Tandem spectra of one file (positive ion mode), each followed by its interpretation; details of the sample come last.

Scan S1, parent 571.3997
strong (>30%): 571.401 [C35H55O6+ (precursor)] 451.321 [C30H43O3+]
medium (5-30%): 381.280 [C26H37O2+] 553.390 [C35H53O5+] 433.310 363.269 [C26H35O+] 469.331 [C30H45O4+] 135.116 483.347 [C31H47O4+] 159.117 [C12H15+] 121.101 [C9H13+] 189.166 452.326 185.134 215.179 [C16H23+] 201.161 173.133 [C13H17+] 295.240 484.353 145.102 [C11H13+] 187.148 [C14H19+] 470.336 554.390 393.279 [C27H37O2+] 415.307 [C23H43O6+] 161.133 [C12H17+] 147.118 [C11H15+] 119.086 [C9H11+]
Best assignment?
Composition C35H55O6+; not identified further. Estimated probability 0.99. Retention 7.3 min.

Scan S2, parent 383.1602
strong (>30%): 134.060 [C8H8NO+] 218.118 [C13H16NO2+] 383.159 [C21H23N2O5+ (precursor)]
medium (5-30%): 152.071 [C8H10NO2+] 135.063 187.077 219.122 381.279 232.098 161.095
Annotation?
Ion C21H23N2O5+, likely [M+H]+ of C21H22N2O5; structure open. Estimated probability 0.95. Retention 7.3 min.

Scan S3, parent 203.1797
strong (>30%): 203.180 [C15H23+ (precursor)]
medium (5-30%): 147.117 [C11H15+] 133.101 [C10H13+] 95.085 [C7H11+] 119.086 [C9H11+] 149.134 161.135 121.102 [C9H13+] 81.070 [C6H9+]
weak (<5%): 109.100 [C8H13+] 107.085 123.117 [C9H15+] 175.143 135.118 105.068 160.125 83.085 [C6H11+] 176.149 125.132 [C9H17+] 172.029 94.083 169.052 161.095 110.107 185.054 184.017 91.880 175.038
What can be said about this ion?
Composition C15H23+; not identified further. Estimated probability 1.00. Retention 7.5 min.

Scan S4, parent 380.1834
strong (>30%): 380.184 256.134 [C16H18NO2+]
medium (5-30%): 226.086 [C14H12NO2+] 224.105 [C13H15NNaO+] 257.137 278.115 [C16H17NNaO2+]
weak (<5%): 241.110 371.112 172.077 176.069 [C8H11NNaO2+] 184.075 [C12H10NO+] 258.143
What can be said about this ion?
Ion C21H27NNaO4+, likely [M+Na]+ of C21H27NO4; structure open. Likely class: Quinolines and derivatives. Estimated probability 0.91. Retention 7.5 min.

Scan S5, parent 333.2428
strong (>30%): 333.243 [C21H33O3+ (precursor)] 149.059 [C9H9O2+] 81.071 [C6H9+]
medium (5-30%): 95.085 [C7H11+] 123.119 308.100 331.020 150.064 159.032 291.060 133.102 [C10H13+] 149.129 279.068 173.145 149.026 163.148 [C12H19+] 91.047 111.043 237.069 268.149 299.308 127.042 290.060 303.059 133.085 264.149 299.084 331.054
Annotation?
Composition C21H33O3+; not identified further. Estimated probability 0.98. Retention 7.6 min.

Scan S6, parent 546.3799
strong (>30%): 397.274 [C26H37O3+] 469.332 [C30H45O4+] 398.279
medium (5-30%): 266.154 [C18H20NO+] 379.264 470.338 351.269 [C25H35O+] 109.065 [C7H9O+] 399.283 133.101 [C10H13+]
weak (<5%): 327.235 451.323 369.284 161.136 289.221 380.267 196.111
Which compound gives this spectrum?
Ion C32H52NO6+, likely [M+NH4]+ of C32H48O6; structure open. Estimated probability 0.93. Retention 7.6 min.

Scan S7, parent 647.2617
strong (>30%): 335.126 [C19H20NaO4+]
medium (5-30%): 353.137 [C19H22NaO5+] 336.131 98.984 647.263 [C38H40NaO8+ (precursor)] 354.139
weak (<5%): 113.134 337.112
Best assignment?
Composition C38H40NaO8+; not identified further. Likely class: Coumarins and derivatives. Estimated probability 0.97. Retention 7.8 min.

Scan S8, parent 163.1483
strong (>30%): 163.148 [C12H19+ (precursor)]
medium (5-30%): 107.086 [C8H11+] 81.070 [C6H9+]
weak (<5%): 121.101 [C9H13+] 79.054 [C6H7+] 95.086 [C7H11+] 93.070 [C7H9+] 108.089
Identity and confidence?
Composition C12H19+; not identified further. Estimated probability 1.00. Retention 8.1 min.

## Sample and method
Organism: Citrus sinensis
Mass spectrometer: maXis 4G
Preparation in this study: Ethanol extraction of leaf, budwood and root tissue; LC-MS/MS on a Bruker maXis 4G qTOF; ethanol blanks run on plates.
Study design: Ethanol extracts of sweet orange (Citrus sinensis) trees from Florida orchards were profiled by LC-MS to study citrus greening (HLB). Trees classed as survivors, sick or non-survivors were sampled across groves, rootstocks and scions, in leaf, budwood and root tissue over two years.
Sample: extract: ethanol; genotype: rootstock Swingle; material: Roots; strain: Valencia scion; disease rating: 4; health: Sick; setting: orchard grove
Data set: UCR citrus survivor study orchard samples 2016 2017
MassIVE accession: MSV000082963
